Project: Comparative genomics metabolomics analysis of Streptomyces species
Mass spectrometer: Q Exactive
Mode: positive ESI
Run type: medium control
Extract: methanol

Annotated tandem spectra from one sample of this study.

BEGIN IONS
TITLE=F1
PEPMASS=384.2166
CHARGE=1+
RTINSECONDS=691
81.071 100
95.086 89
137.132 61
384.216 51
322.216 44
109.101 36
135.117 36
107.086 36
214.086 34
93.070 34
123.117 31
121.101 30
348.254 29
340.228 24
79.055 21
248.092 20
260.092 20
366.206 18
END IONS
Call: Ion formula probably C23H30NO4+.
Peak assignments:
- 79.055 C6H7+
- 81.071 C6H9+
- 93.070 C7H9+
- 95.086 C7H11+
- 107.086 C8H11+
- 109.101 C8H13+
- 121.101 C9H13+
- 123.117 C9H15+
- 135.117 C10H15+
- 137.132 C10H17+
- 214.086 C13H12NO2+
- 248.092 C13H14NO4+
- 260.092 C14H14NO4+
- 322.216 C22H28NO+
- 340.228 C22H30NO2+
- 384.216 C23H30NO4+ precursor

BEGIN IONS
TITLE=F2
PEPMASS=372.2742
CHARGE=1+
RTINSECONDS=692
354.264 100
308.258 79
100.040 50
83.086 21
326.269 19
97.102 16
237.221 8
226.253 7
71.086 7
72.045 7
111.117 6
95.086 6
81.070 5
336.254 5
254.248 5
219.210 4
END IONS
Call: Likely formula C20H37NO5 ([M+H]+, ion C20H38NO5+).
Peak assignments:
- 71.086 C5H11+
- 72.045 C3H6NO+
- 81.070 C6H9+
- 83.086 C6H11+
- 95.086 C7H11+
- 97.102 C7H13+
- 100.040 C4H6NO2+
- 111.117 C8H15+
- 226.253 C15H32N+
- 237.221 C16H29O+
- 254.248 C16H32NO+
- 308.258 C19H34NO2+
- 326.269 C19H36NO3+
- 336.254 C20H34NO3+
- 354.264 C20H36NO4+
Possible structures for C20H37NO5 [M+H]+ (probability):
- 18% CCCCCCCCCCCCCCC(NC(=O)CCC(=O)O)C(=O)O (in silico)
- 82% not listed

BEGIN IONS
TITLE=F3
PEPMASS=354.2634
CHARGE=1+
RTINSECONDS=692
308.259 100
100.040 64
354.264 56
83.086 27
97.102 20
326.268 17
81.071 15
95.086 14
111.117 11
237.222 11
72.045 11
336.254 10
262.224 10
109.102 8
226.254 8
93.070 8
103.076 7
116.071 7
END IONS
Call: Ion formula C20H36NO4+; adduct and structure open.
Peak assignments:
- 72.045 C3H6NO+
- 81.071 C6H9+
- 83.086 C6H11+
- 93.070 C7H9+
- 95.086 C7H11+
- 97.102 C7H13+
- 100.040 C4H6NO2+
- 103.076 C5H11O2+
- 109.102 C8H13+
- 111.117 C8H15+
- 116.071 C5H10NO2+
- 226.254 C15H32N+
- 237.222 C16H29O+
- 308.259 C19H34NO2+
- 336.254 C20H34NO3+
- 354.264 C20H36NO4+ precursor

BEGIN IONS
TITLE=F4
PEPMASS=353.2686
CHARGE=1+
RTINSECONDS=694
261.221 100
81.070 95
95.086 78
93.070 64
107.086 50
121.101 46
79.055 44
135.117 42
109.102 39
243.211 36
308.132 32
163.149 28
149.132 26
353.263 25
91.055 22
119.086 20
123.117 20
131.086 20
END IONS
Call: Lipid MG 18:3 (C21H36O4, [M+H]+); chains and positions are not fixed.
Peak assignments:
- 79.055 C6H7+
- 81.070 C6H9+
- 91.055 C7H7+
- 93.070 C7H9+
- 95.086 C7H11+
- 107.086 C8H11+
- 109.102 C8H13+
- 119.086 C9H11+
- 121.101 C9H13+
- 123.117 C9H15+
- 131.086 C10H11+
- 135.117 C10H15+
- 149.132 C11H17+
- 163.149 C12H19+
- 243.211 C18H27+
- 261.221 C18H29O+

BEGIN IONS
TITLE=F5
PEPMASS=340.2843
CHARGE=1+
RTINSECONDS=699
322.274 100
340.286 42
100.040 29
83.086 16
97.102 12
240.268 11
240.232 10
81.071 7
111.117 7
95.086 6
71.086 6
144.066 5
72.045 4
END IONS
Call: Likely formula C20H37NO3 ([M+H]+, ion C20H38NO3+).
Peak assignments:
- 71.086 C5H11+
- 72.045 C3H6NO+
- 81.071 C6H9+
- 83.086 C6H11+
- 95.086 C7H11+
- 97.102 C7H13+
- 100.040 C4H6NO2+
- 111.117 C8H15+
- 144.066 C6H10NO3+
- 240.232 C15H30NO+
- 240.268 C16H34N+
- 322.274 C20H36NO2+
- 340.286 C20H38NO3+ precursor
Possible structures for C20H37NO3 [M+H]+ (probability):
- 20% CCCCCCC=CCCCCCCCCNC(=O)CCC(=O)O (in silico)
- 80% not listed

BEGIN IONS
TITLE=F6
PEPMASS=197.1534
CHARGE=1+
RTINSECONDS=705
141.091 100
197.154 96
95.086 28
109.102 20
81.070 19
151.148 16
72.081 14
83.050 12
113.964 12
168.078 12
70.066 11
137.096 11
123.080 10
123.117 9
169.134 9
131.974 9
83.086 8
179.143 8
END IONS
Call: Level 4: C12H21O2+.
Peak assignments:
- 81.070 C6H9+
- 83.050 C5H7O+
- 83.086 C6H11+
- 95.086 C7H11+
- 109.102 C8H13+
- 123.080 C8H11O+
- 123.117 C9H15+
- 137.096 C9H13O+
- 141.091 C8H13O2+
- 151.148 C11H19+
- 179.143 C12H19O+
- 197.154 C12H21O2+ precursor

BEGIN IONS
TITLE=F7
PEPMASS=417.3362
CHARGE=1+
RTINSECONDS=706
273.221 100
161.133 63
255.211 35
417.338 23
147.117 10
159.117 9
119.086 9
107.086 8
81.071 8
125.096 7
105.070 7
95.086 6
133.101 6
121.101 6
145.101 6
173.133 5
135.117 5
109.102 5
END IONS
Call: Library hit: Tigogenin; C27H44O3; [M+H]+; CC1CCC2(OC1)OC1CC3C4CCC5CC(O)CCC5(C)C4CCC3(C)C1C2C. Regioisomers cannot be ruled out by MS2.
Peak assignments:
- 81.071 C6H9+
- 95.086 C7H11+
- 105.070 C8H9+
- 107.086 C8H11+
- 109.102 C8H13+
- 119.086 C9H11+
- 121.101 C9H13+
- 125.096 C8H13O+
- 133.101 C10H13+
- 135.117 C10H15+
- 145.101 C11H13+
- 147.117 C11H15+
- 159.117 C12H15+
- 161.133 C12H17+
- 173.133 C13H17+
- 255.211 C19H27+
- 273.221 C19H29O+
- 417.338 C27H45O3+ precursor

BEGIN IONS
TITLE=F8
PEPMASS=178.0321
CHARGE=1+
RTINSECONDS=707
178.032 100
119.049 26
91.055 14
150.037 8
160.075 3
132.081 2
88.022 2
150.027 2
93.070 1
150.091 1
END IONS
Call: Ion formula probably C9H8NOS+. May be an in-source fragment.
Peak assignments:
- 91.055 C7H7+
- 119.049 C8H7O+
- 150.037 C8H8NS+
- 178.032 C9H8NOS+ precursor

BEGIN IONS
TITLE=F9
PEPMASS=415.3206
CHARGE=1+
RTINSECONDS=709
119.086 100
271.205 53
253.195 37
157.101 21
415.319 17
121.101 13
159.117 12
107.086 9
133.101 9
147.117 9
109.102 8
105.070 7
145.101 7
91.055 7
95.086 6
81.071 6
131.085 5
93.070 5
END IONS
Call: Likely formula C27H42O3 ([M+H]+, ion C27H43O3+).
Peak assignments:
- 81.071 C6H9+
- 91.055 C7H7+
- 93.070 C7H9+
- 95.086 C7H11+
- 105.070 C8H9+
- 107.086 C8H11+
- 109.102 C8H13+
- 119.086 C9H11+
- 121.101 C9H13+
- 131.085 C10H11+
- 133.101 C10H13+
- 145.101 C11H13+
- 147.117 C11H15+
- 157.101 C12H13+
- 159.117 C12H15+
- 253.195 C19H25+
- 271.205 C19H27O+
- 415.319 C27H43O3+ precursor
Possible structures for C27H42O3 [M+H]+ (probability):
- 14% Smilagenone, CC1CCC2(OC1)OC1CC3C4CCC5CC(=O)CCC5(C)C4CCC3(C)C1C2C
- 6% CC1CCC2(OC1)OC1C(=O)C3C4CCC5CCCCC5(C)C4CCC3(C)C1C2C
- 4% CC1CCC2(OC1)OC1CC3C4CC(O)C5CC=CCC5(C)C4CCC3(C)C1C2C
- 4% CC1CCC2(OC1)OC1CC3C4CCC5CCCCC5(C)C4C(=O)CC3(C)C1C2C
- 72% not listed

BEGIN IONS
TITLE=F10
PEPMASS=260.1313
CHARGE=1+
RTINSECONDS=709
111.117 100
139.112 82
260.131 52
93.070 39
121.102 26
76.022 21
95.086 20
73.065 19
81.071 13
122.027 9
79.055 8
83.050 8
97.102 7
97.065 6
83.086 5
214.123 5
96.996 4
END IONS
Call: Ion formula C12H22NO3S+; adduct and structure open.
Peak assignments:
- 73.065 C4H9O+
- 76.022 C2H6NS+
- 79.055 C6H7+
- 81.071 C6H9+
- 83.050 C5H7O+
- 83.086 C6H11+
- 93.070 C7H9+
- 95.086 C7H11+
- 96.996 CH5O3S+
- 97.065 C6H9O+
- 97.102 C7H13+
- 111.117 C8H15+
- 121.102 C9H13+
- 122.027 C3H8NO2S+
- 139.112 C9H15O+
- 260.131 C12H22NO3S+ precursor

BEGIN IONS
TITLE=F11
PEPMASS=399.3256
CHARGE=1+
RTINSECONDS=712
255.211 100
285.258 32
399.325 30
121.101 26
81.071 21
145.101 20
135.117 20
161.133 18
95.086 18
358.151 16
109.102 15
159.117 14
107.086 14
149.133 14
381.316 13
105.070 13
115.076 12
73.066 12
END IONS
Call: Ion formula C27H43O2+; adduct and structure open.
Peak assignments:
- 73.066 C4H9O+
- 81.071 C6H9+
- 95.086 C7H11+
- 105.070 C8H9+
- 107.086 C8H11+
- 109.102 C8H13+
- 115.076 C6H11O2+
- 121.101 C9H13+
- 135.117 C10H15+
- 145.101 C11H13+
- 149.133 C11H17+
- 159.117 C12H15+
- 161.133 C12H17+
- 255.211 C19H27+
- 285.258 C21H33+
- 381.316 C27H41O+
- 399.325 C27H43O2+ precursor

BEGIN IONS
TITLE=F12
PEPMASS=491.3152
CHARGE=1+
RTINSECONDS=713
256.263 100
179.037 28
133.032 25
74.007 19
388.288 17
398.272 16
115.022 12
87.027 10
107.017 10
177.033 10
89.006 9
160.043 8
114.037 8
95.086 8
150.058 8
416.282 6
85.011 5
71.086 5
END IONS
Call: Likely formula C24H46N2O6S ([M+H]+, ion C24H47N2O6S+).
Peak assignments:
- 71.086 C5H11+
- 74.007 C2H4NS+
- 85.011 C4H5S+
- 87.027 C4H7S+
- 89.006 C3H5OS+
- 95.086 C7H11+
- 107.017 C3H7O2S+
- 114.037 C5H8NS+
- 115.022 C5H7OS+
- 133.032 C5H9O2S+
- 150.058 C5H12NO2S+
- 160.043 C6H10NO2S+
- 177.033 C5H9N2O3S+
- 179.037 C6H11O4S+
- 256.263 C16H34NO+
- 388.288 C21H42NO3S+
- 398.272 C22H40NO3S+
Possible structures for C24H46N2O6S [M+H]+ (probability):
- 21% CCCCCCCCCCCCCCCC(=O)NC(CSCC(O)CO)C(=O)NCC(=O)O (in silico)
- 79% not listed

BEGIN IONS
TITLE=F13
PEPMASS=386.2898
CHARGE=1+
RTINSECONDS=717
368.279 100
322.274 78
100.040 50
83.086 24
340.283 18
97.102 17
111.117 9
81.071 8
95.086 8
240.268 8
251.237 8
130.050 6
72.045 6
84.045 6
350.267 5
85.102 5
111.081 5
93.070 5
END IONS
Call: Likely formula C21H39NO5 ([M+H]+, ion C21H40NO5+).
Peak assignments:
- 72.045 C3H6NO+
- 81.071 C6H9+
- 83.086 C6H11+
- 84.045 C4H6NO+
- 85.102 C6H13+
- 93.070 C7H9+
- 95.086 C7H11+
- 97.102 C7H13+
- 100.040 C4H6NO2+
- 111.081 C7H11O+
- 111.117 C8H15+
- 130.050 C5H8NO3+
- 251.237 C17H31O+
- 322.274 C20H36NO2+
- 368.279 C21H38NO4+

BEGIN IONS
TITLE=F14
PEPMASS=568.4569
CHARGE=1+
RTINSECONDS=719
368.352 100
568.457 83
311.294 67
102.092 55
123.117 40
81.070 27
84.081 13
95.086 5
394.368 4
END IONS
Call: Likely formula C33H61NO6 ([M+H]+, ion C33H62NO6+).
Peak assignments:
- 81.070 C6H9+
- 84.081 C5H10N+
- 95.086 C7H11+
- 102.092 C5H12NO+
- 123.117 C9H15+
- 311.294 C20H39O2+
- 368.352 C23H46NO2+
- 394.368 C25H48NO2+
- 568.457 C33H62NO6+ precursor
Possible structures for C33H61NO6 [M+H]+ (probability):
- 22% CCCCCCCCCCCCCCCCCC(=O)OCCN1C(C)(C)CC(OC(=O)CCC(=O)O)CC1(C)C (in silico)
- 78% not listed

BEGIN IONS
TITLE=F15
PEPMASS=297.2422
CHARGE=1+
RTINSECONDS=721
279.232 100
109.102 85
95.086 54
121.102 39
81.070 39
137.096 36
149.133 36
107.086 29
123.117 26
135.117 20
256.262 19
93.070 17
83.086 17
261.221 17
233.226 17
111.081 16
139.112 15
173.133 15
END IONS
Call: Ion formula C18H33O3+; adduct and structure open.
Peak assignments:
- 81.070 C6H9+
- 83.086 C6H11+
- 93.070 C7H9+
- 95.086 C7H11+
- 107.086 C8H11+
- 109.102 C8H13+
- 111.081 C7H11O+
- 121.102 C9H13+
- 123.117 C9H15+
- 135.117 C10H15+
- 137.096 C9H13O+
- 139.112 C9H15O+
- 149.133 C11H17+
- 233.226 C17H29+
- 261.221 C18H29O+
- 279.232 C18H31O2+

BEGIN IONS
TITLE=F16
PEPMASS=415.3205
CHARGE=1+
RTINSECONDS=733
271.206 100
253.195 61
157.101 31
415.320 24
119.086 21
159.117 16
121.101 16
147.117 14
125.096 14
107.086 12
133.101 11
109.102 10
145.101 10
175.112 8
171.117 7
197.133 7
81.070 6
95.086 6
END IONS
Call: diosgenin, C27H42O3, [M+H]+, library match (level 2). SMILES CC1CCC2(OC1)OC1CC3C4CC=C5CC(O)CCC5(C)C4CCC3(C)C1C2C.
Peak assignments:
- 81.070 C6H9+
- 95.086 C7H11+
- 107.086 C8H11+
- 109.102 C8H13+
- 119.086 C9H11+
- 121.101 C9H13+
- 133.101 C10H13+
- 145.101 C11H13+
- 147.117 C11H15+
- 157.101 C12H13+
- 159.117 C12H15+
- 171.117 C13H15+
- 175.112 C12H15O+
- 197.133 C15H17+
- 253.195 C19H25+
- 271.206 C19H27O+
- 415.320 C27H43O3+ precursor

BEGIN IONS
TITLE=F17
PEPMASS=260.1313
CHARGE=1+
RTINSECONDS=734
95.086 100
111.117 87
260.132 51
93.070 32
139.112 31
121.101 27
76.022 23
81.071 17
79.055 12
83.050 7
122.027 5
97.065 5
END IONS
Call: Ion formula C12H22NO3S+; adduct and structure open. Likely class: Carboxylic acids and derivatives.
Peak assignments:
- 76.022 C2H6NS+
- 79.055 C6H7+
- 81.071 C6H9+
- 83.050 C5H7O+
- 93.070 C7H9+
- 95.086 C7H11+
- 97.065 C6H9O+
- 111.117 C8H15+
- 121.101 C9H13+
- 122.027 C3H8NO2S+
- 139.112 C9H15O+
- 260.132 C12H22NO3S+ precursor

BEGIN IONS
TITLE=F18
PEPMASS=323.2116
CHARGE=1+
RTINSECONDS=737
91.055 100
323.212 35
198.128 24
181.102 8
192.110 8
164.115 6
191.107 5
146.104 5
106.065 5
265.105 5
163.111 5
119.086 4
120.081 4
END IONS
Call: Likely formula C21H26N2O ([M+H]+, ion C21H27N2O+).
Peak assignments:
- 91.055 C7H7+
- 106.065 C7H8N+
- 119.086 C9H11+
- 120.081 C8H10N+
- 163.111 C11H15O+
- 181.102 C14H13+
- 198.128 C14H16N+
- 323.212 C21H27N2O+ precursor
Possible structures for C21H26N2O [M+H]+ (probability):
- 19% 3-Cyclohexyl-1,1-dibenzylurea, O=C(NC1CCCCC1)N(Cc1ccccc1)Cc1ccccc1
- 81% not listed

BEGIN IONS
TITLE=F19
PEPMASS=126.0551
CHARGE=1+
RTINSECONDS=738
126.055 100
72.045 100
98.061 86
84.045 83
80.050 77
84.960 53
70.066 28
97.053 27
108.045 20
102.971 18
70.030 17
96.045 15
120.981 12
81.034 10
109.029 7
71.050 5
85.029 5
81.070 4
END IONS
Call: Ion formula C6H8NO2+; adduct and structure open.
Peak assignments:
- 70.030 C3H4NO+
- 70.066 C4H8N+
- 71.050 C4H7O+
- 72.045 C3H6NO+
- 80.050 C5H6N+
- 81.034 C5H5O+
- 84.045 C4H6NO+
- 85.029 C4H5O2+
- 96.045 C5H6NO+
- 98.061 C5H8NO+
- 108.045 C6H6NO+
- 109.029 C6H5O2+
- 126.055 C6H8NO2+ precursor

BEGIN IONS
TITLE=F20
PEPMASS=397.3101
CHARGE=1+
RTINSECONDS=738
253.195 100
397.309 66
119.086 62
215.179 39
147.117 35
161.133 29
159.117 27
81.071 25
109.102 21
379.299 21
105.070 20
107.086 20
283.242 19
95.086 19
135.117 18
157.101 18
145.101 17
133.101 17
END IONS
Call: Ion formula C27H41O2+; adduct and structure open.
Peak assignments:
- 81.071 C6H9+
- 95.086 C7H11+
- 105.070 C8H9+
- 107.086 C8H11+
- 109.102 C8H13+
- 119.086 C9H11+
- 133.101 C10H13+
- 135.117 C10H15+
- 145.101 C11H13+
- 147.117 C11H15+
- 157.101 C12H13+
- 159.117 C12H15+
- 161.133 C12H17+
- 215.179 C16H23+
- 253.195 C19H25+
- 283.242 C21H31+
- 397.309 C27H41O2+ precursor
